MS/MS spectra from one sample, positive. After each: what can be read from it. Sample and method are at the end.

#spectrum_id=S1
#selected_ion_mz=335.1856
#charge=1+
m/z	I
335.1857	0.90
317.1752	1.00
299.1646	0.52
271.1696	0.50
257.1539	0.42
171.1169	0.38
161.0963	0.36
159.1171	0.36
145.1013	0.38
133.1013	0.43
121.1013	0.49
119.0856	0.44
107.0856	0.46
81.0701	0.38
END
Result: The ion is C19H27O5+. Confidence 1.00. RT 458 s.
Peaks:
335.1857: C19H27O5+ (precursor)
317.1752: C19H25O4+ (loss of H2O)
299.1646: C19H23O3+ (loss of 2 H2O)
271.1696: C18H23O2+ (loss of CH2O2 + H2O)
257.1539: C17H21O2+ (loss of C2H6O3)
171.1169: C13H15+
161.0963: C11H13O+
159.1171: C12H15+
145.1013: C11H13+
133.1013: C10H13+
121.1013: C9H13+
119.0856: C9H11+
107.0856: C8H11+
81.0701: C6H9+

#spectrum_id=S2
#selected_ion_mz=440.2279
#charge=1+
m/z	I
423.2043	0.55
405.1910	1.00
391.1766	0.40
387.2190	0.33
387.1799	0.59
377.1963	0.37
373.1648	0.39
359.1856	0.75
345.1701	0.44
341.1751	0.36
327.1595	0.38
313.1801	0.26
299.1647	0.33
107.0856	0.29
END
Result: C22H34NO8+; most likely C22H30O8 as [M+NH4]+. No structure assigned. Confidence 0.98. RT 459 s.
Peaks:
405.1910: C22H29O7+ (loss of H2O + NH3)
391.1766: C21H27O7+ (loss of CH7NO)
387.1799: C22H27O6+ (loss of 2 H2O + NH3)
377.1963: C21H29O6+ (loss of CH5NO2)
373.1648: C21H25O6+ (loss of CH9NO2)
359.1856: C21H27O5+ (loss of CH7NO3)
345.1701: C20H25O5+ (loss of C2H9NO3)
341.1751: C21H25O4+ (loss of CH9NO4)
327.1595: C20H23O4+
313.1801: C20H25O3+
299.1647: C19H23O3+
107.0856: C8H11+

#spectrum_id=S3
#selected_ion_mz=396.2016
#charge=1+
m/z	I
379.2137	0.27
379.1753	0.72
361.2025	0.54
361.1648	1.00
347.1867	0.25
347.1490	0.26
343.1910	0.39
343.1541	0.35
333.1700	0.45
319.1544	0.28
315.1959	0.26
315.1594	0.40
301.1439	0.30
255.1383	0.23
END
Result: C20H30NO7+; most likely C20H26O7 as [M+NH4]+. No structure assigned. Confidence 0.98. RT 460 s.
Peaks:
379.1753: C20H27O7+ (loss of NH3)
361.1648: C20H25O6+ (loss of H2O + NH3)
347.1490: C19H23O6+ (loss of CH7NO)
343.1541: C20H23O5+ (loss of 2 H2O + NH3)
333.1700: C19H25O5+ (loss of CH5NO2)
319.1544: C18H23O5+ (loss of C2H7NO2)
315.1594: C19H23O4+ (loss of CH7NO3)
301.1439: C18H21O4+ (loss of C2H9NO3)
255.1383: C17H19O2+

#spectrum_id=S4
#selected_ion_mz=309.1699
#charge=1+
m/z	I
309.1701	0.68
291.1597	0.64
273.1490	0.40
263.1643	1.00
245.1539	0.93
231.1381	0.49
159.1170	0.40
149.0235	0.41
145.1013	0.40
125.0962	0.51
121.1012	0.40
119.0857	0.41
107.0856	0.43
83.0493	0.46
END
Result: The ion is C17H25O5+. Confidence 0.99. RT 460 s.
Peaks:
309.1701: C17H25O5+ (precursor)
291.1597: C17H23O4+ (loss of H2O)
273.1490: C17H21O3+ (loss of 2 H2O)
263.1643: C16H23O3+ (loss of CH2O2)
245.1539: C16H21O2+ (loss of CH2O2 + H2O)
231.1381: C15H19O2+ (loss of C2H6O3)
159.1170: C12H15+
149.0235: C8H5O3+
145.1013: C11H13+
125.0962: C8H13O+
121.1012: C9H13+
119.0857: C9H11+
107.0856: C8H11+
83.0493: C5H7O+

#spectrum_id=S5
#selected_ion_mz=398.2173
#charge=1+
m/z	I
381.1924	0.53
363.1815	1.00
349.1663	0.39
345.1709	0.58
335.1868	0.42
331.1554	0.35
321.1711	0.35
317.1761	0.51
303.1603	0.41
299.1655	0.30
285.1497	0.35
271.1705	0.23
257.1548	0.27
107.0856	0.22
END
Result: C20H32NO7+; most likely C20H28O7 as [M+NH4]+. No structure assigned. Confidence 0.99. RT 461 s.
Peaks:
381.1924: C20H29O7+ (loss of NH3)
363.1815: C20H27O6+ (loss of H2O + NH3)
345.1709: C20H25O5+ (loss of 2 H2O + NH3)
335.1868: C19H27O5+ (loss of CH5NO2)
331.1554: C19H23O5+ (loss of CH9NO2)
321.1711: C18H25O5+ (loss of C2H7NO2)
317.1761: C19H25O4+ (loss of CH7NO3)
303.1603: C18H23O4+ (loss of C2H9NO3)
299.1655: C19H23O3+ (loss of CH9NO4)
285.1497: C18H21O3+
271.1705: C18H23O2+
257.1548: C17H21O2+
107.0856: C8H11+

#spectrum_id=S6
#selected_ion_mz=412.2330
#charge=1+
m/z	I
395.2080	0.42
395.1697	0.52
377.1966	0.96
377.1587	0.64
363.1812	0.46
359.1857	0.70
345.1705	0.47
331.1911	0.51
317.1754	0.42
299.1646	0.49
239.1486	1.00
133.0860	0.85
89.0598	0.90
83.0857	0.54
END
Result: C21H34NO7+; most likely C21H30O7 as [M+NH4]+. No structure assigned. Confidence 0.97. RT 461 s.
Peaks:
395.2080: C21H31O7+ (loss of NH3)
377.1966: C21H29O6+ (loss of H2O + NH3)
363.1812: C20H27O6+ (loss of CH7NO)
359.1857: C21H27O5+ (loss of 2 H2O + NH3)
345.1705: C20H25O5+ (loss of CH9NO2)
331.1911: C20H27O4+ (loss of CH7NO3)
317.1754: C19H25O4+ (loss of C2H9NO3)
299.1646: C19H23O3+
239.1486: C10H23O6+
133.0860: C6H13O3+
89.0598: C4H9O2+
83.0857: C6H11+

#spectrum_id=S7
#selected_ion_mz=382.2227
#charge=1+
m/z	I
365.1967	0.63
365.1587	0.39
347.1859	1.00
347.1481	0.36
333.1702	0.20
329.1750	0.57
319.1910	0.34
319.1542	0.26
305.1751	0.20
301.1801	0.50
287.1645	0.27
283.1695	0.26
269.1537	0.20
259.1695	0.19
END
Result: C20H32NO6+; most likely C20H28O6 as [M+NH4]+. No structure assigned. Confidence 0.98. RT 462 s.
Peaks:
365.1967: C20H29O6+ (loss of NH3)
347.1859: C20H27O5+ (loss of H2O + NH3)
333.1702: C19H25O5+ (loss of CH7NO)
329.1750: C20H25O4+ (loss of 2 H2O + NH3)
319.1910: C19H27O4+ (loss of CH5NO2)
319.1542: C18H23O5+ (loss of C2H9NO)
305.1751: C18H25O4+ (loss of C2H7NO2)
301.1801: C19H25O3+ (loss of CH7NO3)
287.1645: C18H23O3+ (loss of C2H9NO3)
283.1695: C19H23O2+ (loss of CH9NO4)
269.1537: C18H21O2+
259.1695: C17H23O2+

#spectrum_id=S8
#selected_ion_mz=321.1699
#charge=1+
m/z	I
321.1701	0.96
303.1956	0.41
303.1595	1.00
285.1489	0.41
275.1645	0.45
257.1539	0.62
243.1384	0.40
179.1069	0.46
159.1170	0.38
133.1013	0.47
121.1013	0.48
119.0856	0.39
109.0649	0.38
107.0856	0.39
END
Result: The ion is C18H25O5+. Confidence 1.00. RT 462 s.
Peaks:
321.1701: C18H25O5+ (precursor)
303.1595: C18H23O4+ (loss of H2O)
285.1489: C18H21O3+ (loss of 2 H2O)
275.1645: C17H23O3+ (loss of CH2O2)
257.1539: C17H21O2+ (loss of CH2O2 + H2O)
243.1384: C16H19O2+ (loss of C2H6O3)
179.1069: C11H15O2+
159.1170: C12H15+
133.1013: C10H13+
121.1013: C9H13+
119.0856: C9H11+
109.0649: C7H9O+
107.0856: C8H11+

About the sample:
Source given for the study: environmental samples
Mass spectrometer: Q Exactive
Preparation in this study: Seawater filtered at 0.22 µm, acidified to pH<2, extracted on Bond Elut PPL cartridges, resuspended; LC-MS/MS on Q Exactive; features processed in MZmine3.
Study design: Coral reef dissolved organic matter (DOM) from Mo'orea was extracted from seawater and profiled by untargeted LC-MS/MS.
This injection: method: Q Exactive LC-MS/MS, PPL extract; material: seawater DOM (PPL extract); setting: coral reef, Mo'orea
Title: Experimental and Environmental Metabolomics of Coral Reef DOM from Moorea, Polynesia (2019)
